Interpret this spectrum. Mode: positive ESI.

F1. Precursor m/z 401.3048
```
(383.2942,1.00) C26H39O2+
(159.1171,0.34) C12H15+
(147.1168,0.30) C11H15+
(161.1329,0.29) C12H17+
(145.1012,0.26) C11H13+
(95.0856,0.24) C7H11+
(337.2530,0.22) C24H33O+
(199.1480,0.21) C15H19+
(81.0700,0.21) C6H9+
(213.1636,0.20) C16H21+
(109.1010,0.19) C8H13+
(121.1013,0.17) C9H13+
(401.3055,0.16) precursor
(93.0699,0.16) C7H9+
```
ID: Composition C26H41O3+; not identified further. Confidence 1.00. Elutes at 5.6 min.

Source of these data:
Species: Rattus norvegicus
Instrument: maXis
Study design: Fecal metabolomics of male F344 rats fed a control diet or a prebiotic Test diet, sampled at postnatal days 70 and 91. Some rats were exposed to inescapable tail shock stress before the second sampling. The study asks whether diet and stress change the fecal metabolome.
Preparation in this study: Fecal pellets (50 mg) extracted in 50% MeOH with bead homogenization, lyophilized and resuspended. Kinetex C18 UHPLC with a water/acetonitrile formic acid gradient, positive ESI, data-dependent MS/MS.
Sample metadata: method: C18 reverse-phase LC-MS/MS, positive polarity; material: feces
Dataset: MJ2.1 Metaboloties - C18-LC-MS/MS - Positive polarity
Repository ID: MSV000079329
